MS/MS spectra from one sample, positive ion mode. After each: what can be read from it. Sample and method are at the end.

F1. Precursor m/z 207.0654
- ++++ [50-100%]: 119.050 [C8H7O+],147.044 [C9H7O2+],175.039 [C10H7O3+]
- +++ [15-50%]: 91.055 [C7H7+],207.066 [precursor]
- ++ [4-15%]: 157.040,179.071 [C10H11O3+],192.042
- + [0-4%]: 149.023,164.047
Annotation: The ion is C11H11O4+. Eluted at 77 s.

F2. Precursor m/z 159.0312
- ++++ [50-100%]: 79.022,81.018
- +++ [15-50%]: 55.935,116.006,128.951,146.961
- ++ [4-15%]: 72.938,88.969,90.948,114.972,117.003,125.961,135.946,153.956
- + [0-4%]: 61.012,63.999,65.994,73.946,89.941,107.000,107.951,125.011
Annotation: No confident match or formula. Eluted at 78 s.

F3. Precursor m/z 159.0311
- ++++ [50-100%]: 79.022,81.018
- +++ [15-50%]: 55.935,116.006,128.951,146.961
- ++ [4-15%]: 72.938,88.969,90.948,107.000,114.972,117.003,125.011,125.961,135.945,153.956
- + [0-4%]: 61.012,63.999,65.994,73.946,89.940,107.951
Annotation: No annotation. Eluted at 81 s.

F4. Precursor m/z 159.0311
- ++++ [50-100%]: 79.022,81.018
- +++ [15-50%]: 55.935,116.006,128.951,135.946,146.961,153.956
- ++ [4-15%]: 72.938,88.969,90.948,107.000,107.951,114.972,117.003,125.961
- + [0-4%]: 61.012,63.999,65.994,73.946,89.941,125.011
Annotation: Unassigned. Eluted at 84 s.

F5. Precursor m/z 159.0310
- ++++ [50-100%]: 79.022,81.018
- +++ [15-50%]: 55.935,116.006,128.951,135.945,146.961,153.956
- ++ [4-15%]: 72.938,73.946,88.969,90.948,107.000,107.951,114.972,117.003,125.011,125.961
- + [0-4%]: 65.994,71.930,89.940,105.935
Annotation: No annotation. Eluted at 87 s.

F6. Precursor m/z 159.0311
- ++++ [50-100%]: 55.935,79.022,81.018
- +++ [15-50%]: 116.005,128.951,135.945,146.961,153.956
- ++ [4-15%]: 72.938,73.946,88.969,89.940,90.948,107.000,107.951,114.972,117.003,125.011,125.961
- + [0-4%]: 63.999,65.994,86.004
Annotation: Unassigned. Eluted at 89 s.

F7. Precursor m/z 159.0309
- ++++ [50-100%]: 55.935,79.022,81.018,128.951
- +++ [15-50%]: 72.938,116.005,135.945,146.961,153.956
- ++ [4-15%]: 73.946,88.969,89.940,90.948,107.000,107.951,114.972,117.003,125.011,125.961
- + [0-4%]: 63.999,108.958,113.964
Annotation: No annotation. Eluted at 92 s.

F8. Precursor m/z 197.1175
- ++++ [50-100%]: 135.117 [C10H15+],179.107 [C11H15O2+],197.117 [precursor]
- +++ [15-50%]: 107.086 [C8H11+],133.101 [C10H13+],161.096 [C11H13O+]
- ++ [4-15%]: 91.055 [C7H7+],93.071 [C7H9+],105.070 [C8H9+],119.086 [C9H11+],121.065 [C8H9O+],134.956,137.096 [C9H13O+],150.951,151.112 [C10H15O+],152.968
- + [0-4%]: 81.071 [C6H9+],95.050 [C6H7O+],109.065 [C7H9O+],109.102 [C8H13+],123.044 [C7H7O2+],168.961
Annotation: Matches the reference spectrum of Loliolide. Formula C11H16O3, ion [M+H]+, structure CC1(C)CC(O)CC2(C)OC(=O)C=C12. Regioisomers cannot be ruled out by MS2. Eluted at 98 s.

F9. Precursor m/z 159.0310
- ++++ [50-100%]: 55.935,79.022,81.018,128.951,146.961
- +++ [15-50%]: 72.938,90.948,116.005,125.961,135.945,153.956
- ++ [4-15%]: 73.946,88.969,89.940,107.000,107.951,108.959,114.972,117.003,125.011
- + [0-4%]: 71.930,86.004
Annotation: Unassigned. Eluted at 99 s.

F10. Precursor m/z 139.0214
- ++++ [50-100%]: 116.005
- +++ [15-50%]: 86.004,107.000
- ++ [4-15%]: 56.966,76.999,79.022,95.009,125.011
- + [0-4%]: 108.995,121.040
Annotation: No annotation. Eluted at 99 s.

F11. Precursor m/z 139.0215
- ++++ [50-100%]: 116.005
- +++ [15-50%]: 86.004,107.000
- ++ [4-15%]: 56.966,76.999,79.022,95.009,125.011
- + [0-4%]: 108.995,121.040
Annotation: Unassigned. Eluted at 102 s.

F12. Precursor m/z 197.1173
- ++++ [50-100%]: 179.107 [C11H15O2+],197.117 [precursor]
- +++ [15-50%]: 107.086 [C8H11+],133.101 [C10H13+],135.117 [C10H15+],161.096 [C11H13O+]
- ++ [4-15%]: 93.071 [C7H9+],105.070 [C8H9+],134.956,150.951,152.967
- + [0-4%]: 151.111 [C10H15O+],168.962
Annotation: [M+H]+ of Loliolide (C11H16O3); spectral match. CC1(C)CC(O)CC2(C)OC(=O)C=C12. Eluted at 109 s.

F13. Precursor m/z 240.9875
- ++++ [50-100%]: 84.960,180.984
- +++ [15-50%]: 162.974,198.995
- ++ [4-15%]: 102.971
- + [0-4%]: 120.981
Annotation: No confident match or formula. Eluted at 112 s.

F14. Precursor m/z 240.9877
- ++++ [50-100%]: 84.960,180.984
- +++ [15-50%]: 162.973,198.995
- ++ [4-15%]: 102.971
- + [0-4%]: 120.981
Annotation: Not annotated. Eluted at 115 s.

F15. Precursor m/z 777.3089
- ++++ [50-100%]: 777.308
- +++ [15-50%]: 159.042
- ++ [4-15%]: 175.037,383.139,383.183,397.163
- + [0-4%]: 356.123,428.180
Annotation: Unassigned. Eluted at 125 s.

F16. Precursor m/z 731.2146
- ++++ [50-100%]: 731.216 [precursor]
- +++ [15-50%]: 405.114 [C18H22NaO9+],423.126 [C18H24NaO10+]
- ++ [4-15%]: 349.091,393.115
- + [0-4%]: 167.031,177.055,203.054,215.877,261.075,373.317,379.101 [C16H20NaO9+],460.775,484.446
Annotation: Likely formula C33H40O17 ([M+Na]+, ion C33H40NaO17+). Eluted at 133 s.
Structure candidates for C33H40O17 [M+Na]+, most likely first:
  COc1cc(C=CC(=O)OC2C(O)C(CO)OC2(CO)OC2OC(COC(=O)C=Cc3ccc(O)cc3)C(O)C(O)C2O)cc(OC)c1OC, p=0.44
  COc1cc(C=CC(=O)OC2C(O)C(CO)OC2(CO)OC2OC(COC(=O)c3ccccc3)C(OC(C)=O)C(O)C2O)cc(OC)c1OC, p=0.06
  something else, p=0.50

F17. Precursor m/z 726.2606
- ++++ [50-100%]: 221.081 [C12H13O4+]
- +++ [15-50%]: 147.044 [C9H7O2+],383.133 [C18H23O9+]
- ++ [4-15%]: 190.062,193.086 [C11H13O3+]
- + [0-4%]: 206.058,309.097 [C15H17O7+]
Annotation: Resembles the [M+NH4]+ spectrum of Tenuifoliside A (COc1cc(C=CC(=O)OC2C(O)C(CO)OC2(CO)OC2OC(COC(=O)c3ccc(O)cc3)C(O)C(O)C2O)cc(OC)c1OC, m/z 700.2447); the precursor differs by +C2H2. So [M+NH4]+ of C33H40O17. Likely change: C2H2 more (two carbons and a double bond). The formula is firmer than the structure. Eluted at 135 s.

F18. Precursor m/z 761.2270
- ++++ [50-100%]: 761.226 [precursor]
- +++ [15-50%]: 405.116 [C18H22NaO9+],423.126 [C18H24NaO10+]
- ++ [4-15%]: 383.160
- + [0-4%]: 167.031,261.074,379.101,383.202 [C27H27O2+]
Annotation: Likely formula C34H42O18 ([M+Na]+, ion C34H42NaO18+). Likely class: Cinnamic acids and derivatives. Eluted at 135 s.
Structure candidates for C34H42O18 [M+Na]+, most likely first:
  COc1cc(C=CC(=O)OCC2OC(OC3(CO)OC(CO)C(O)C3OC(=O)C=Cc3cc(OC)c(OC)c(OC)c3)C(O)C(O)C2O)ccc1O, p=0.17
  COc1cc(C=CC(=O)OC2C(O)C(CO)OC2(CO)OC2OC(COC(=O)C=Cc3cc(OC)c(OC)c(OC)c3)C(O)C(O)C2O)ccc1O (in silico), p=0.05
  something else, p=0.78

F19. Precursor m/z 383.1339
- ++++ [50-100%]: 221.081 [C12H13O4+]
- ++ [4-15%]: 190.062 [C11H10O3+•],193.086 [C11H13O3+],206.058,383.133 [precursor]
- + [0-4%]: 178.062,191.034
Annotation: The ion is C18H23O9+. Eluted at 137 s.

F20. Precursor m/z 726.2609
- ++++ [50-100%]: 147.044 [C9H7O2+],221.081 [C12H13O4+]
- +++ [15-50%]: 383.133 [C18H23O9+]
- ++ [4-15%]: 190.062,309.097 [C15H17O7+]
- + [0-4%]: 165.055 [C9H9O3+],193.087 [C11H13O3+],327.108 [C15H19O8+]
Annotation: Level 3: related to the [M+NH4]+ ion of Tenuifoliside A, COc1cc(C=CC(=O)OC2C(O)C(CO)OC2(CO)OC2OC(COC(=O)c3ccc(O)cc3)C(O)C(O)C2O)cc(OC)c1OC, with +C2H2 (+26.0157 Da). Formula C33H40O17, [M+NH4]+. Treat the relationship as a lead only. Eluted at 137 s.

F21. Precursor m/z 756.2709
- ++++ [50-100%]: 221.081 [C12H13O4+]
- +++ [15-50%]: 177.055 [C10H9O3+],383.132 [C28H17NO+•]
- ++ [4-15%]: 145.028 [C9H5O2+],190.063,193.086 [C11H13O3+]
Annotation: The ion is C34H46NO18+. Likely class: Cinnamic acids and derivatives. Eluted at 138 s.

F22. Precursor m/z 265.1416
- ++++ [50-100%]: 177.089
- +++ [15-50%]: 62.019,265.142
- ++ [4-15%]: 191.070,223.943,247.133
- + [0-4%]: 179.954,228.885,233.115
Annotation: No annotation. Eluted at 139 s.

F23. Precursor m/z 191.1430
- ++++ [50-100%]: 121.101 [C9H13+],191.143 [precursor]
- +++ [15-50%]: 67.055 [C5H7+],71.050 [C4H7O+],85.065 [C5H9O+],93.070 [C7H9+],105.070 [C8H9+],107.086 [C8H11+],109.101 [C8H13+],123.081 [C8H11O+],131.085 [C10H11+],133.101 [C10H13+],135.081 [C9H11O+],147.116 [C11H15+],173.133 [C13H17+]
- ++ [4-15%]: 81.070 [C6H9+],97.065 [C6H9O+],105.963,109.065 [C7H9O+],119.086 [C9H11+],145.101 [C11H13+],149.132 [C11H17+]
Annotation: The ion is C13H19O+. Eluted at 159 s.
Structure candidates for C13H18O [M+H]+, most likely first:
  4-(2,6,6-trimethylcyclohex-2-en-1-ylidene)but-3-en-2-one, CC(=O)C=C=C1C(C)=CCCC1(C)C, p=0.25
  4-(6,6-dimethyl-2-bicyclo[3.1.1]hept-2-enyl)but-3-en-2-one, CC(=O)C=CC1=CCC2CC1C2(C)C, p=0.07
  6,10-dimethylundeca-3,5,7,9-tetraen-2-one, CC(=O)C=CC=C(C)C=CC=C(C)C, p=0.04
  CC(=O)C=CC1=C(C)CC2C1C2(C)C, p=0.04
  something else, p=0.60

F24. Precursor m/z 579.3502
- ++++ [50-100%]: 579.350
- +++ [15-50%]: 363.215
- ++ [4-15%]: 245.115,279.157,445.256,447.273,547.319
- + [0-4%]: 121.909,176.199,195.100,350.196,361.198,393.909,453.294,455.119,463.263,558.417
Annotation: Unknown. Eluted at 160 s.

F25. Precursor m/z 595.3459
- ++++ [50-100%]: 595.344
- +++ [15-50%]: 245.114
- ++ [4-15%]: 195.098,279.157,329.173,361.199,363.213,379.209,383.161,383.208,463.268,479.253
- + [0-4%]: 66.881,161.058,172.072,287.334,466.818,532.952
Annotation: No confident match or formula. Eluted at 163 s.

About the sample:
Organism or sample type: Balakata baccata
MS platform: Q Exactive
Material: leaves
Method: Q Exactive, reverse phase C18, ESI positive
Extract: ethyl acetate (100%)
Project: sdiv ecometabolomics toydataset
